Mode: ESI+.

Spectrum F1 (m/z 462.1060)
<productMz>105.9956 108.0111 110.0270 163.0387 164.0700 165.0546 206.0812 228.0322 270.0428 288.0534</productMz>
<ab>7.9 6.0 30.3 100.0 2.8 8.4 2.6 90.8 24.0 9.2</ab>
<ann>"C2H4NO2S+" "C2H6NO2S+" "C2H8NO2S+" "C9H7O3+" "" "C9H9O3+" "" "C9H10NO4S+" "C11H12NO5S+" "C11H14NO6S+"</ann>
Assignment: Ion formula C18H24NO11S+; adduct and structure open. RT 3.0 min.

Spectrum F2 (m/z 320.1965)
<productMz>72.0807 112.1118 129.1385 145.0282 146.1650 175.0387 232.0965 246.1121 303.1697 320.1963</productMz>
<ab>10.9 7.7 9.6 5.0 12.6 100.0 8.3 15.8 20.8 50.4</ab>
<ann>"C4H10N+" "C7H14N+" "C7H17N2+" "C9H5O2+" "C7H20N3+" "C10H7O3+" "C13H14NO3+ (loss of C4H12N2)" "C14H16NO3+ (loss of C3H10N2)" "C17H23N2O3+ (loss of NH3)" "C17H26N3O3+ (precursor)"</ann>
Assignment: C17H26N3O3+; most likely C17H25N3O3 as [M+H]+. No structure assigned. RT 3.0 min.
Structure candidates for C17H25N3O3 [M+H]+, most likely first: NCCCNCCCCNC(=O)C=Cc1ccc2c(c1)OCO2 (in silico): 0.16; other: 0.84

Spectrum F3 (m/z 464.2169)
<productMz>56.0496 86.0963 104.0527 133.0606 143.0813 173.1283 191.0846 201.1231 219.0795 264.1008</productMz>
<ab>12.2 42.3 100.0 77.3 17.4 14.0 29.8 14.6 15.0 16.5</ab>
<ann>"C3H6N+" "C5H12N+" "C4H10NS+" "C4H9N2O3+" "C6H11N2O2+" "C8H17N2O2+" "" "C9H17N2O3+" "" "C9H18N3O4S+"</ann>
Assignment: C18H34N5O7S+; most likely C18H33N5O7S as [M+H]+. No structure assigned. RT 3.1 min.
Structure candidates for C18H33N5O7S [M+H]+, most likely first: CCC(C)C(N)C(=O)NC(CO)C(=O)NC(CCSC)C(=O)NC(CC(N)=O)C(=O)O (in silico): 0.13; other: 0.87

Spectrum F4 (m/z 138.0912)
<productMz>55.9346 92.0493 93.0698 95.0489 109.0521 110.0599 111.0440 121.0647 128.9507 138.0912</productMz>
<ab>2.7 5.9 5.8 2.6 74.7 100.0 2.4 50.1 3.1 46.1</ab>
<ann>"" "C6H6N+ (loss of C2H6O)" "C7H9+ (loss of CH3NO)" "" "C6H7NO+•" "C6H8NO+ (loss of C2H4)" "" "C8H9O+ (loss of NH3)" "" "C8H12NO+ (precursor)"</ann>
Assignment: Formula C8H11NO ([M+H]+), rings plus double bonds: 4. No structure assigned. RT 3.1 min.

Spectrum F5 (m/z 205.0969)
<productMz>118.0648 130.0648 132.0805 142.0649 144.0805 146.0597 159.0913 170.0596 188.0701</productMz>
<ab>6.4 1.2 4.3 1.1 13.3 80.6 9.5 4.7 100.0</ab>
<ann>"C8H8N+ (loss of C3H5NO2)" "C9H8N+ (loss of C2H5NO2)" "C9H10N+ (loss of C2H3NO2)" "C10H8N+ (loss of CH5NO2)" "C10H10N+ (loss of CH3NO2)" "C9H8NO+ (loss of C2H5NO)" "C10H11N2+ (loss of CH2O2)" "C11H8NO+ (loss of H2O + NH3)" "C11H10NO2+ (loss of NH3)"</ann>
Assignment: Neutral formula C11H12N2O2 ([M+H]+); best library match Tryptophan, SMILES NC(Cc1c[nH]c2ccccc12)C(=O)O. Could also be O=C(O)CNCc1c[nH]c2ccccc12. RT 3.2 min.

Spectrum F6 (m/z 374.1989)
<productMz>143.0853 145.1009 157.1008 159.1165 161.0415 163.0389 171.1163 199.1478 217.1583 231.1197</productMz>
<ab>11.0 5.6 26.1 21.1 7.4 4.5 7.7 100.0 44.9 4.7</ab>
<ann>"C11H11+" "C11H13+" "C12H13+" "C12H15+" "C10H9S+" "C9H7O3+" "C13H15+" "C15H19+" "C15H21O+" "C15H19S+"</ann>
Assignment: Ion formula C18H32NO5S+; adduct and structure open. Class: Carboxylic acids and derivatives. RT 3.2 min.

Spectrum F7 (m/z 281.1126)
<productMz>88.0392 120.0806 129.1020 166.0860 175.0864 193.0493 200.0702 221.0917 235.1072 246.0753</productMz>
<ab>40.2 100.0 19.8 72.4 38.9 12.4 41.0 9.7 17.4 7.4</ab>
<ann>"C3H6NO2+" "C8H10N+ phenylalanine immonium" "" "C9H12NO2+" "C10H11N2O+" "" "C12H10NO2+ (loss of CH7NO3)" "C11H13N2O3+ from *C(N)C(O)=NC(Cc1ccccc1)C(=O)O" "C12H15N2O3+ (loss of CH2O2)" "C13H12NO4+ (loss of H2O + NH3)"</ann>
Assignment: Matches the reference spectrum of Asp-Phe. Formula C13H16N2O5, ion [M+H]+, structure NC(CC(=O)O)C(O)=NC(Cc1ccccc1)C(=O)O. RT 3.2 min.

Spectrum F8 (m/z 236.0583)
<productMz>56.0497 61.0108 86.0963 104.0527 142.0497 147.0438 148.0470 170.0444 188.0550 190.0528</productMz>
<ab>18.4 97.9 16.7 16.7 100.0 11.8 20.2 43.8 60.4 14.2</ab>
<ann>"C3H6N+" "C2H5S+" "C5H12N+" "C4H10NS+" "C6H8NO3+ (loss of C2H6O2S)" "" "" "C7H8NO4+ (loss of CH6OS)" "C7H10NO5+ (loss of CH4S)" "C7H12NO3S+ (loss of CH2O2)"</ann>
Assignment: C8H14NO5S+; most likely C8H13NO5S as [M+H]+. No structure assigned. RT 3.3 min.
Structure candidates for C8H13NO5S [M+H]+, most likely first: 2-[(2-carboxyacetyl)amino]-4-methylsulfanylbutanoic acid, CSCCC(NC(=O)CC(=O)O)C(=O)O (in silico): 0.15; CSCCC(NC(=O)C(=O)CO)C(=O)O (in silico): 0.03; other: 0.82

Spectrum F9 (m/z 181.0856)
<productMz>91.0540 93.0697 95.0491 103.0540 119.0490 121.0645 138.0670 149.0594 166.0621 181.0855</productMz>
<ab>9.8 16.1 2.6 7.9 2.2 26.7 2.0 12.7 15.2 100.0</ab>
<ann>"C7H7+ (loss of C3H6O3)" "C7H9+ (loss of C3H4O3)" "C6H7O+ (loss of C4H6O2)" "C8H7+ (loss of C2H6O3)" "C8H7O+ (loss of C2H6O2)" "C8H9O+ (loss of C2H4O2)" "" "C9H9O2+ (loss of CH4O)" "C9H10O3+•" "C10H13O3+ (precursor)"</ann>
Assignment: Ion formula C10H13O3+; adduct and structure open. RT 3.3 min.
Structure candidates for C10H14O4 [M+H-H2O]+, most likely first: 1-(4-hydroxy-3,5-dimethoxyphenyl)ethanol, COc1cc(C(C)O)cc(OC)c1O: 0.18; 4-(2-hydroxyethyl)-2,6-dimethoxyphenol, COc1cc(CCO)cc(OC)c1O: 0.04; other: 0.78

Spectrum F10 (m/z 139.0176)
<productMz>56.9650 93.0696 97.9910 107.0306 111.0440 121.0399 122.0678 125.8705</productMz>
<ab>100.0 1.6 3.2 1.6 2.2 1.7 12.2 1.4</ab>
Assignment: No annotation. RT 3.4 min.

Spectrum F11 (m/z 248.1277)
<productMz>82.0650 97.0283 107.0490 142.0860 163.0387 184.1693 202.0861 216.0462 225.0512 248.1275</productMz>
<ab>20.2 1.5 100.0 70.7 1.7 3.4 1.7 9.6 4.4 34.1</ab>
<ann>"C5H8N+" "" "C7H7O+" "C7H12NO2+" "" "" "" "" "" "C14H18NO3+ (precursor)"</ann>
Assignment: C14H18NO3+; most likely C14H17NO3 as [M+H]+. No structure assigned. RT 3.4 min.

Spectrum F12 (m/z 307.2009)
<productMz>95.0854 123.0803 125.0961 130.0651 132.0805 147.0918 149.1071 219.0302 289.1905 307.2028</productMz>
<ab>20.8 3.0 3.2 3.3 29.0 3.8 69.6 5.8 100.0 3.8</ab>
<ann>"C7H11+" "" "" "" "C9H10N+" "" "C9H13N2+" "" "C17H25N2O2+ (loss of H2O)" "C17H27N2O3+ (precursor)"</ann>
Assignment: C17H27N2O3+; most likely C17H26N2O3 as [M+H]+. No structure assigned. RT 3.4 min.
Structure candidates for C17H26N2O3 [M+H]+, most likely first: CC(O)C(O)CCCCC(=O)N1CCCC1c1cccnc1 (in silico): 0.07; O=C(CCCCCC(O)CO)N1CCCC1c1cccnc1 (in silico): 0.03; other: 0.90

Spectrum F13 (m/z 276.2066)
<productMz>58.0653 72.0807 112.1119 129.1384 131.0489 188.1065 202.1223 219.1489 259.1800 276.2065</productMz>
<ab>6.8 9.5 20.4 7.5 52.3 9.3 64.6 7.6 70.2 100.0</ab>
<ann>"C3H8N+" "C4H10N+" "C7H14N+" "C7H17N2+" "C9H7O+" "C12H14NO+ (loss of C4H12N2)" "C13H16NO+ (loss of C3H10N2)" "C13H19N2O+ (loss of C3H7N)" "C16H23N2O+ (loss of NH3)" "C16H26N3O+ (precursor)"</ann>
Assignment: C16H26N3O+; most likely C16H25N3O as [M+H]+. No structure assigned. RT 3.4 min.
Structure candidates for C16H25N3O [M+H]+, most likely first: N-[4-(3-aminopropylamino)butyl]-3-phenylprop-2-enamide, NCCCNCCCCNC(=O)C=Cc1ccccc1 (in silico): 0.22; other: 0.78

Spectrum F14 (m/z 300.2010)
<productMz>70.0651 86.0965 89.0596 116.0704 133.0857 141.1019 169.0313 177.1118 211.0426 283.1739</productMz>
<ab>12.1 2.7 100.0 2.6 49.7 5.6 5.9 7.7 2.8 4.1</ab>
<ann>"" "" "C4H9O2+ from *CCOCCO" "" "C6H13O3+ from *CCOCCOCCO" "" "" "" "" "C12H27O7+ (loss of NH3)"</ann>
Assignment: C12H26O7, seen as [M+NH4]+; assigned to Hexaethylene glycol, OCCOCCOCCOCCOCCOCCO. RT 3.4 min.
Structure candidates for C12H26O7 [M+NH4]+, most likely first: Hexaethylene glycol, OCCOCCOCCOCCOCCOCCO: 0.91; other: 0.09

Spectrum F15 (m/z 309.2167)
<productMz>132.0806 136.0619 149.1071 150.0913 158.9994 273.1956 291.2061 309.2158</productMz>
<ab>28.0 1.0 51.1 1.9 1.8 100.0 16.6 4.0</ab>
<ann>"C9H10N+" "" "C9H13N2+" "" "" "C17H25N2O+ (loss of 2 H2O)" "C17H27N2O2+ (loss of H2O)" "C17H29N2O3+ (precursor)"</ann>
Assignment: C17H29N2O3+; most likely C17H28N2O3 as [M+H]+. No structure assigned. Class: Pyridines and derivatives. RT 3.5 min.

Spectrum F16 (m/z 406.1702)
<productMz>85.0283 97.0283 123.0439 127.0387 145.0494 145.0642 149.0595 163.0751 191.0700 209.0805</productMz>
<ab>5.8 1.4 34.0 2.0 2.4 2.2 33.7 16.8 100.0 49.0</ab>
<ann>"C4H5O2+" "C5H5O2+" "C7H7O2+" "" "C6H9O4+" "" "C9H9O2+" "C10H11O2+" "C11H11O3+" "C11H13O4+"</ann>
Assignment: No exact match. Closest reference: Benzenepentanoic acid, beta-(hexopyranosyloxy)-, O=C(O)CC(CCc1ccccc1)OC1OC(CO)C(O)C(O)C1O ([M+NH4]+ 374.1809), shifted by +31.9898 (+O2). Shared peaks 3, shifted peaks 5. Likely C17H24O10, observed as [M+NH4]+. Reads as two more oxygens. The link is tentative. RT 3.5 min.

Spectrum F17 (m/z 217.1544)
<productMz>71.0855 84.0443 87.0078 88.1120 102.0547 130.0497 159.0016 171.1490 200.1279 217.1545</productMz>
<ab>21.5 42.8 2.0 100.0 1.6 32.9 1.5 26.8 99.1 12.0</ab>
<ann>"C5H11+" "C4H6NO+" "" "C5H14N+" "" "C5H8NO3+ (loss of C5H13N)" "" "C9H19N2O+ (loss of CH2O2)" "C10H18NO3+ (loss of NH3)" "C10H21N2O3+ (precursor)"</ann>
Assignment: C10H21N2O3+; most likely C10H20N2O3 as [M+H]+. No structure assigned. RT 3.6 min.
Structure candidates for C10H20N2O3 [M+H]+, most likely first: 2-amino-5-oxo-5-(pentylamino)pentanoic acid, CCCCCNC(=O)CCC(N)C(=O)O: 0.17; CC(C)CCNC(=O)CCC(N)C(=O)O (in silico): 0.08; 2-amino-5-(2-methylbutylamino)-5-oxopentanoic acid, CCC(C)CNC(=O)CCC(N)C(=O)O (in silico): 0.05; other: 0.70

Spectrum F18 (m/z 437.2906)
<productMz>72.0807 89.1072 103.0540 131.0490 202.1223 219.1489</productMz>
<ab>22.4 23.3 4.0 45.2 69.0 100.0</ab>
<ann>"C4H10N+" "C4H13N2+" "" "C9H7O+" "C13H16NO+" "C13H19N2O+"</ann>
Assignment: Ion formula C26H37N4O2+; adduct and structure open. RT 3.6 min.

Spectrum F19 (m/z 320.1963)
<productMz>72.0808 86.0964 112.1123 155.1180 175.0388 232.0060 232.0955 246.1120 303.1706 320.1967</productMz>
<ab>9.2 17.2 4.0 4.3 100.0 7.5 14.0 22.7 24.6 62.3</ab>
<ann>"C4H10N+" "C5H12N+" "C7H14N+" "C8H15N2O+" "C10H7O3+" "" "" "C14H16NO3+ (loss of C3H10N2)" "C17H23N2O3+ (loss of NH3)" "C17H26N3O3+ (precursor)"</ann>
Assignment: C17H26N3O3+; most likely C17H25N3O3 as [M+H]+. No structure assigned. RT 3.6 min.
Structure candidates for C17H25N3O3 [M+H]+, most likely first: NCCCNCCCCNC(=O)C=Cc1ccc2c(c1)OCO2 (in silico): 0.16; other: 0.84

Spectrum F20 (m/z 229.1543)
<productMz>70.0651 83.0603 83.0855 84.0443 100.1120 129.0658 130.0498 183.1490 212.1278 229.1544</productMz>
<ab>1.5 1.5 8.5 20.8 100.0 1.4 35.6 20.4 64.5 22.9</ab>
<ann>"" "" "C6H11+" "C4H6NO+" "C6H14N+" "" "C5H8NO3+ (loss of C6H13N)" "C10H19N2O+ (loss of CH2O2)" "C11H18NO3+ (loss of NH3)" "C11H21N2O3+ (precursor)"</ann>
Assignment: C11H21N2O3+; most likely C11H20N2O3 as [M+H]+. No structure assigned. Class: Carboxylic acids and derivatives. RT 3.7 min.
Structure candidates for C11H20N2O3 [M+H]+, most likely first: 2-amino-5-(cyclohexylamino)-5-oxopentanoic acid, NC(CCC(=O)NC1CCCCC1)C(=O)O: 0.49; other: 0.51

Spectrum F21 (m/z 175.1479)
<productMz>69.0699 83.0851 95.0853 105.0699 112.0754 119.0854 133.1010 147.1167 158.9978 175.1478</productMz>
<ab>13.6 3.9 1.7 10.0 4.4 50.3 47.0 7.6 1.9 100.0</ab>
<ann>"C5H9+" "C6H11+ (loss of C7H8)" "" "C8H9+ (loss of C5H10)" "" "C9H11+ (loss of C4H8)" "C10H13+ (loss of C3H6)" "C11H15+ (loss of C2H4)" "" "C13H19+ (precursor)"</ann>
Assignment: Ion formula C13H19+; adduct and structure open. RT 3.7 min.
Structure candidates for C13H20O [M+H-H2O]+, most likely first: 2,5,5-trimethyl-1,3,6,7-tetrahydronaphthalen-2-ol, CC1(O)CC=C2C(=CCCC2(C)C)C1: 0.12; CC1=CC2=CC(O)CC(C)(C)C2CC1 (in silico): 0.03; other: 0.85

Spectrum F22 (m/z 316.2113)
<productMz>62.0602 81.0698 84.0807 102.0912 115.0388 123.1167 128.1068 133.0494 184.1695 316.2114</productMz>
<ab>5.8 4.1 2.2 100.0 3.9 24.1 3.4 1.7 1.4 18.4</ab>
<ann>"C2H8NO+" "C6H9+" "" "C5H12NO+" "" "C9H15+" "" "" "" "C16H30NO5+ (precursor)"</ann>
Assignment: C16H30NO5+; most likely C16H29NO5 as [M+H]+. No structure assigned. RT 3.7 min.
Structure candidates for C16H29NO5 [M+H]+, most likely first: COC(=O)CCC(=O)OCCN1C(C)(C)CC(O)CC1(C)C: 0.11; CC1(C)CC(OC(=O)CCCC(=O)O)CC(C)(C)N1CCO (in silico): 0.03; COC(=O)CCC(=O)OC1CC(C)(C)N(CCO)C(C)(C)C1 (in silico): 0.03; other: 0.83

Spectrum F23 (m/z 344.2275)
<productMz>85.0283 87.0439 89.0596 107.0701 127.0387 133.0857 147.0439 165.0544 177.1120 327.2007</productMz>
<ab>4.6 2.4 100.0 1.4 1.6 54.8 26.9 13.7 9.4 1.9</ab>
<ann>"C4H5O2+" "" "C4H9O2+ from *CCOCCO" "" "" "C6H13O3+ from *CCOCCOCCO" "C9H7O2+" "C9H9O3+" "C8H17O4+ from *CCOCCOCCOCCO" ""</ann>
Assignment: C14H30O8, seen as [M+NH4]+; assigned to heptaethylene glycol, OCCOCCOCCOCCOCCOCCOCCO. RT 3.7 min.
Structure candidates for C14H30O8 [M+NH4]+, most likely first: heptaethylene glycol, OCCOCCOCCOCCOCCOCCOCCO: 0.93; other: 0.07

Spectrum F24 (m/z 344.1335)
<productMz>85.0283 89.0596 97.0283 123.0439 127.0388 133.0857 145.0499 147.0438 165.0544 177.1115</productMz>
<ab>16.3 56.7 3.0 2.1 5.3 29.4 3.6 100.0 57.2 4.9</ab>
<ann>"C4H5O2+" "C4H9O2+" "" "" "C6H7O3+" "C6H13O3+" "" "C9H7O2+" "C9H9O3+" "C8H17O4+"</ann>
Assignment: C15H22NO8+; most likely C15H18O8 as [M+NH4]+. No structure assigned. RT 3.8 min.
Structure candidates for C15H18O8 [M+NH4]+, most likely first: O=C(O)C=Cc1ccc(OC2OC(CO)C(O)C(O)C2O)cc1: 0.30; Coumaroyl Hexoside, O=C(C=Cc1ccc(O)cc1)OC1OC(CO)C(O)C(O)C1O: 0.08; O=C(O)C=Cc1ccccc1OC1OC(CO)C(O)C(O)C1O: 0.05; other: 0.57

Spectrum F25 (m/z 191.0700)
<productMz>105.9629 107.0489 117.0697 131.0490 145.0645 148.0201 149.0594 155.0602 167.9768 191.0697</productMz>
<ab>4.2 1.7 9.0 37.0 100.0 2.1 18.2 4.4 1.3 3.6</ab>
<ann>"" "" "C9H9+ (loss of C2H2O3)" "C9H7O+ (loss of C2H4O2)" "C10H9O+ (loss of CH2O2)" "" "C9H9O2+ (loss of C2H2O)" "" "" "C11H11O3+ (precursor)"</ann>
Assignment: Ion formula C11H11O3+; adduct and structure open. RT 3.8 min.

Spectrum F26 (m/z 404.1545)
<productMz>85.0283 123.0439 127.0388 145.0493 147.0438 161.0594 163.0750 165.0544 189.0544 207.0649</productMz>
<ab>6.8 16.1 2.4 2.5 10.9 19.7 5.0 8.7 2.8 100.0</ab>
<ann>"C4H5O2+" "C7H7O2+" "" "" "C9H7O2+" "C10H9O2+" "C10H11O2+" "C9H9O3+" "" "C11H11O4+"</ann>
Assignment: C17H26NO10+; most likely C17H22O10 as [M+NH4]+. No structure assigned. RT 3.8 min.

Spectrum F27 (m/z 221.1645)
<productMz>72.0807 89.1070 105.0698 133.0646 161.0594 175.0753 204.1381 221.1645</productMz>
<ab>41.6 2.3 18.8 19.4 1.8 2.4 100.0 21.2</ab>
<ann>"C4H10N+" "" "C8H9+" "C9H9O+ (loss of C4H12N2)" "" "" "C13H18NO+ (loss of NH3)" "C13H21N2O+ (precursor)"</ann>
Assignment: C13H21N2O+; most likely C13H20N2O as [M+H]+. No structure assigned. RT 3.9 min.

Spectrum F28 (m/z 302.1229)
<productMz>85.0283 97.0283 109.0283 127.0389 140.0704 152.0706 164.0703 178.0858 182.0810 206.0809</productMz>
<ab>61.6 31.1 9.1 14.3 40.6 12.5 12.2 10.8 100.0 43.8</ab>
<ann>"C4H5O2+" "C5H5O2+" "C6H5O2+" "C6H7O3+" "C7H10NO2+" "C8H10NO2+" "C9H10NO2+" "C10H12NO2+" "C9H12NO3+" "C11H12NO3+ (loss of C2H8O4)"</ann>
Assignment: Ion formula C13H20NO7+; adduct and structure open. RT 3.9 min.

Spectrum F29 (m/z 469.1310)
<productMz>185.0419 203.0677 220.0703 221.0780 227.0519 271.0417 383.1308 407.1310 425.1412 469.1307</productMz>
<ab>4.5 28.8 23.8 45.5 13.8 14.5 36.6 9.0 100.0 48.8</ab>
<ann>"C6H10NaO5+" "C10H12NaO3+" "C10H13NaO4+•" "C10H14NaO4+" "C8H12NaO6+" "C9H12NaO8+" "C16H24NaO9+ (loss of C3H2O3)" "C18H24NaO9+ (loss of CH2O3)" "C18H26NaO10+ (loss of CO2)" "C19H26NaO12+ (precursor)"</ann>
Assignment: C19H26NaO12+; most likely C19H26O12 as [M+Na]+. No structure assigned. RT 3.9 min.

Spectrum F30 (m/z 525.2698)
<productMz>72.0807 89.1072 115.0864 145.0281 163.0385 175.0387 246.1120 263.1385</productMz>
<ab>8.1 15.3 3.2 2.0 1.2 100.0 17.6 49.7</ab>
<ann>"C4H10N+" "C4H13N2+" "" "" "" "C10H7O3+" "C14H16NO3+" "C14H19N2O3+"</ann>
Assignment: Ion formula C28H37N4O6+; adduct and structure open. RT 3.9 min.
Structure candidates for C14H18N2O3 [2M+H]+, most likely first: NCCCCNC(=O)C=Cc1ccc2c(c1)OCO2 (in silico): 0.14; N-(2-aminobutyl)-3-(1,3-benzodioxol-5-yl)prop-2-enamide, CCC(N)CNC(=O)C=Cc1ccc2c(c1)OCO2: 0.11; CN(CCCN)C(=O)C=Cc1ccc2c(c1)OCO2: 0.05; N-(3-aminobutyl)-3-(1,3-benzodioxol-5-yl)prop-2-enamide, CC(N)CCNC(=O)C=Cc1ccc2c(c1)OCO2: 0.04; other: 0.66

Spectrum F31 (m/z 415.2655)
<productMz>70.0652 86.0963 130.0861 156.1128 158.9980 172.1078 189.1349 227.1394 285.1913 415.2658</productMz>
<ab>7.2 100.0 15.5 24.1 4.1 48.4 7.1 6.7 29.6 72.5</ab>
<ann>"C4H8N+" "C5H12N+" "C6H12NO2+" "C7H14N3O+" "" "C7H14N3O2+" "C7H17N4O2+" "C11H19N2O3+" "C13H25N4O3+" "C18H35N6O5+ (precursor)"</ann>
Assignment: C18H35N6O5+; most likely C18H34N6O5 as [M+H]+. No structure assigned. Class: Polypeptides. RT 4.0 min.

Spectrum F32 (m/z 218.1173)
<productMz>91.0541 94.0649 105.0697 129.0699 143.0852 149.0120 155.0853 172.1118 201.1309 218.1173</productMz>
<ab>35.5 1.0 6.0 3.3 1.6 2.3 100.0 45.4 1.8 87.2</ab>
<ann>"C7H7+" "" "C8H9+" "" "" "" "C12H11+ (loss of CH5NO2)" "C12H14N+ (loss of CH2O2)" "" "C13H16NO2+ (precursor)"</ann>
Assignment: C13H16NO2+; most likely C13H15NO2 as [M+H]+. No structure assigned. Class: Carboxylic acids and derivatives. RT 4.0 min.
Structure candidates for C13H15NO2 [M+H]+, most likely first: 2-amino-3-(cyclodecapentaenyl)propanoic acid, NC(Cc1ccccccccc1)C(=O)O: 0.07; 4-(2-phenylethyl)-2,3-dihydro-1H-pyrrole-2-carboxylic acid, O=C(O)C1CC(CCc2ccccc2)=CN1: 0.03; other: 0.90

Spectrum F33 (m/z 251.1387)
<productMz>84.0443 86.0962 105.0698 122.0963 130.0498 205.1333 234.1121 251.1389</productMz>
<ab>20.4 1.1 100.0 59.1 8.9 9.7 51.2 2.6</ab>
<ann>"C4H6NO+" "" "C8H9+" "C8H12N+" "C5H8NO3+" "C12H17N2O+ (loss of CH2O2)" "C13H16NO3+ (loss of NH3)" "C13H19N2O3+ (precursor)"</ann>
Assignment: C13H19N2O3+; most likely C13H18N2O3 as [M+H]+. No structure assigned. RT 4.0 min.
Structure candidates for C13H18N2O3 [M+H]+, most likely first: 2-amino-5-oxo-5-(2-phenylethylamino)pentanoic acid, NC(CCC(=O)NCCc1ccccc1)C(=O)O (in silico): 0.23; other: 0.77

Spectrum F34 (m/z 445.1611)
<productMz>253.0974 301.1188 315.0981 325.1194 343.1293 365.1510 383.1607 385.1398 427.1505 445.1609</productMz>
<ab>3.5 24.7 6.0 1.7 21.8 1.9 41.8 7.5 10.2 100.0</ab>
<ann>"C10H18N2NaO2S+" "" "C11H20N2NaO5S+" "C13H22N2NaO4S+" "C13H24N2NaO5S+" "C16H26N2NaO4S+ (loss of CH4O4)" "C16H28N2NaO5S+ (loss of CH2O3)" "C15H26N2NaO6S+ (loss of C2H4O2)" "C17H28N2NaO7S+ (loss of H2O)" "C17H30N2NaO8S+ (precursor)"</ann>
Assignment: C17H30N2NaO8S+; most likely C17H30N2O8S as [M+Na]+. No structure assigned. Another ion of the same compound would help confirm this. RT 4.0 min.

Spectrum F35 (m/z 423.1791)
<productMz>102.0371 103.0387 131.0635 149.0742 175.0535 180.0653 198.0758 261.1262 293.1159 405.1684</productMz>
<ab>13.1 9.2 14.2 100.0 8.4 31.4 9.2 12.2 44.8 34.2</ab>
<ann>"C4H8NS+" "C4H7O3+" "C5H11N2S+" "C5H13N2OS+" "" "C9H10NO3+" "C9H12NO4+" "C11H21N2O3S+" "C11H21N2O5S+" "C17H29N2O7S+ (loss of H2O)"</ann>
Assignment: C17H31N2O8S+; most likely C17H30N2O8S as [M+H]+. No structure assigned. RT 4.0 min.
Structure candidates for C17H30N2O8S [M+H]+, most likely first: CC(C)(CO)C(O)C(=O)NCCC(=O)NCCSC(=O)CC(O)CCC(=O)O: 0.11; CC(O)(CC(=O)O)CC(=O)SCCNC(=O)CCNC(=O)C(O)C(C)(C)CO (in silico): 0.05; other: 0.84

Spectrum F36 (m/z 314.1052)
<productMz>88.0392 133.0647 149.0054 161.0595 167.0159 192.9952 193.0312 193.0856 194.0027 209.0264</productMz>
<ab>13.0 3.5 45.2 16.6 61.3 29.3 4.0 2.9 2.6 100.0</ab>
<ann>"C3H6NO2+" "" "C8H5OS+" "C10H9O2+" "C8H7O2S+" "" "" "" "" "C10H9O3S+"</ann>
Assignment: C14H20NO5S+; most likely C14H19NO5S as [M+H]+. No structure assigned. RT 4.0 min.
Structure candidates for C14H19NO5S [M+H]+, most likely first: S-sinapyl-cysteine, COc1cc(C=CCSCC(N)C(=O)O)cc(OC)c1O: 0.12; other: 0.88

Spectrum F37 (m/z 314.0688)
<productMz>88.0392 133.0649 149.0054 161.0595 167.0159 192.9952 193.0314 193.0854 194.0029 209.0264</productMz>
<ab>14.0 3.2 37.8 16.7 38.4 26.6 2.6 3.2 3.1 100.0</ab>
<ann>"C3H6NO2+" "" "C8H5OS+" "C10H9O2+" "C8H7O2S+" "C9H5O3S+" "" "" "" "C10H9O3S+"</ann>
Assignment: C13H16NO6S+; most likely C13H15NO6S as [M+H]+. No structure assigned. RT 4.0 min.

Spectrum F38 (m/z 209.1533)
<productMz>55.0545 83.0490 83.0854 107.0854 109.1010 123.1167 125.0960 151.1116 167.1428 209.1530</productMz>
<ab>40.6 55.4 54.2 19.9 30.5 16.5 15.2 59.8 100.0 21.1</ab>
<ann>"C4H7+" "C5H7O+" "C6H11+" "C8H11+" "C8H13+" "C9H15+ (loss of C4H6O2)" "C8H13O+ (loss of C5H8O)" "C10H15O+ (loss of C3H6O)" "C11H19O+ (loss of C2H2O)" "C13H21O2+ (precursor)"</ann>
Assignment: Ion formula C13H21O2+; adduct and structure open. RT 4.1 min.

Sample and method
Organism or sample type: Nicotiana benthamiana
Mass spectrometer: Q Exactive
Study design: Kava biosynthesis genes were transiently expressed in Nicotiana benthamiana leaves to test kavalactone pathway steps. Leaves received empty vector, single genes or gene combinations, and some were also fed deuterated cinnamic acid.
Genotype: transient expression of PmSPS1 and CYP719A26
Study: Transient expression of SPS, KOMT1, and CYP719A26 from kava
Tags: PmCYP719A26, kava
Repository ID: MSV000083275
